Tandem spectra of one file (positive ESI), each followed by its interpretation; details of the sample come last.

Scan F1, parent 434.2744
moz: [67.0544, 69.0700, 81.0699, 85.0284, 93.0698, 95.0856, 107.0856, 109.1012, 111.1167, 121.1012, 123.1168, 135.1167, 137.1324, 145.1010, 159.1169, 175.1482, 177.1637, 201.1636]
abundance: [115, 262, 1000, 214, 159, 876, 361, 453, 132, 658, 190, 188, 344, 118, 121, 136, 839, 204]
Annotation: Likely formula C21H36O8 ([M+NH4]+, ion C21H40NO8+).
Assigned peaks: 67.0544 = C5H7+ | 69.0700 = C5H9+ | 81.0699 = C6H9+ | 85.0284 = C4H5O2+ | 93.0698 = C7H9+ | 95.0856 = C7H11+ | 107.0856 = C8H11+ | 109.1012 = C8H13+ | 111.1167 = C8H15+ | 121.1012 = C9H13+ | 123.1168 = C9H15+ | 135.1167 = C10H15+ | 137.1324 = C10H17+ | 145.1010 = C11H13+ | 159.1169 = C12H15+ | 175.1482 = C13H19+ | 177.1637 = C13H21+ | 201.1636 = C15H21+
Chance of each structure for C21H36O8 [M+NH4]+: 0.09 CC(C)=CCCC(C)=CCCC(C)(CC(=O)O)OC1OC(CO)C(O)C(O)C1O | 0.04 CC(=CCCC(C)OC1OC(CO)C(O)C(O)C1O)CCC1CC(=O)OC1(C)C | 0.87 not listed

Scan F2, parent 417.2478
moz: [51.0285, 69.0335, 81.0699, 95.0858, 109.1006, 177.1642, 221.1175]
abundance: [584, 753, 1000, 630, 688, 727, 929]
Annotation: Composition C21H37O8+; not identified further. Another ion of the same compound would help confirm this.
Assigned peaks: 69.0335 = C4H5O+ | 81.0699 = C6H9+ | 95.0858 = C7H11+ | 109.1006 = C8H13+ | 177.1642 = C13H21+ | 221.1175 = C13H17O3+ (loss of C8H20O5)

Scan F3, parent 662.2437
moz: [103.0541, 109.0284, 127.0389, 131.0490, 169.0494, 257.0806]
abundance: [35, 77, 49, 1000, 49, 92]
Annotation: Likely formula C32H36O14 ([M+NH4]+, ion C32H40NO14+). Class: Cinnamic acids and derivatives.
Assigned peaks: 109.0284 = C6H5O2+ | 127.0389 = C6H7O3+ | 131.0490 = C9H7O+ | 169.0494 = C8H9O4+ | 257.0806 = C15H13O4+
Chance of each structure for C32H36O14 [M+NH4]+: 0.30 CC(=O)OCC1OC(OC2(CO)OC(COC(=O)C=Cc3ccccc3)C(O)C2OC(=O)C=Cc2ccccc2)C(O)C(O)C1O | 0.03 CC(=O)OC1C(OC2OC(COC(=O)C=Cc3ccccc3)C(O)C(O)C2O)OC(COC(=O)C=Cc2ccccc2)C(O)C1O (in silico) | 0.67 not listed

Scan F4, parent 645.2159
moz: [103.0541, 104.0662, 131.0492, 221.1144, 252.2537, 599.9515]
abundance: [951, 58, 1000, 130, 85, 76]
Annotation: Composition C32H37O14+; not identified further. Another ion of the same compound would help confirm this.
Assigned peaks: 103.0541 = C8H7+ | 131.0492 = C9H7O+

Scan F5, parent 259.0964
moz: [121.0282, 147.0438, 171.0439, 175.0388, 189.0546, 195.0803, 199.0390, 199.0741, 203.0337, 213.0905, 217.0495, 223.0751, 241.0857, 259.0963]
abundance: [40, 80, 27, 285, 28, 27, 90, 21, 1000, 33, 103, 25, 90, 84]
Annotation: Likely formula C15H14O4 ([M+H]+, ion C15H15O4+).
Assigned peaks: 147.0438 = C9H7O2+ (loss of C6H8O2) | 175.0388 = C10H7O3+ (loss of C5H8O) | 199.0390 = C12H7O3+ (loss of C3H8O) | 203.0337 = C11H7O4+ (loss of C4H8) | 217.0495 = C12H9O4+ (loss of C3H6) | 241.0857 = C15H13O3+ (loss of H2O) | 259.0963 = precursor
Chance of each structure for C15H14O4 [M+H]+: 0.09 9-hydroxy-alpha-lapachone, CC1(C)CCC2=C(O1)C(=O)c1c(O)cccc1C2=O | 0.07 CC1(C)CCC2=C(O1)c1c(O)cccc1C(=O)C2=O | 0.06 CC1(C)CCC2=C(O1)c1cc(O)ccc1C(=O)C2=O | 0.04 CC1(C)CCC2=C(O1)c1ccc(O)cc1C(=O)C2=O | 0.03 3,3-dimethyl-1,2-dihydrobenzo[f]chromene-7,9,10-trione, CC1(C)CCc2c(ccc3c2C(=O)C(=O)CC3=O)O1 | 0.71 not listed

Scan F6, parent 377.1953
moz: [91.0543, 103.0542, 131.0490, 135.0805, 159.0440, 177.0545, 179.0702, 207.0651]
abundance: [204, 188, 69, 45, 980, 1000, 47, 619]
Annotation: Likely formula C21H28O6 ([M+H]+, ion C21H29O6+). Class: Isocoumarans.
Assigned peaks: 91.0543 = C7H7+ | 103.0542 = C8H7+ | 131.0490 = C9H7O+ | 135.0805 = C9H11O+ | 159.0440 = C10H7O2+ | 177.0545 = C10H9O3+ | 179.0702 = C10H11O3+ (loss of C11H18O3) | 207.0651 = C11H11O4+ (loss of C10H18O2)
Chance of each structure for C21H28O6 [M+H]+: 0.24 COC(=O)C(C)CCCC(C)=CCc1c(O)c2c(c(C)c1OC)COC2=O | 0.24 CCCCOC(=O)CCC(C)=CCc1c(O)c2c(c(C)c1OC)COC2=O | 0.06 COc1c(C)c2c(c(O)c1CC=C(C)CCC(=O)OCC(C)C)C(=O)OC2 | 0.05 CCC(C)OC(=O)CCC(C)=CCc1c(O)c2c(c(C)c1OC)COC2=O | 0.41 not listed

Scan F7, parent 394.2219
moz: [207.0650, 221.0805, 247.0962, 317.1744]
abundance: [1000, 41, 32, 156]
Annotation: Composition C21H32NO6+; not identified further.
Assigned peaks: 207.0650 = C11H11O4+ (loss of C10H21NO2) | 221.0805 = C12H13O4+ (loss of C9H19NO2) | 317.1744 = C19H25O4+ (loss of C2H7NO2)

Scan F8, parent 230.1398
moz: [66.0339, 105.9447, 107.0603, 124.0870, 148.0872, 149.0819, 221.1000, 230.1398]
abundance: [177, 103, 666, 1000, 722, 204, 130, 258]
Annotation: Composition C12H16N5+; not identified further. Class: Diazines.
Assigned peaks: 66.0339 = C4H4N+ (loss of C8H12N4) | 107.0603 = C6H7N2+ (loss of C6H9N3) | 124.0870 = C6H10N3+ (loss of C6H6N2) | 148.0872 = C8H10N3+ (loss of C4H6N2) | 149.0819 = C7H9N4+ (loss of C5H7N) | 230.1398 = precursor
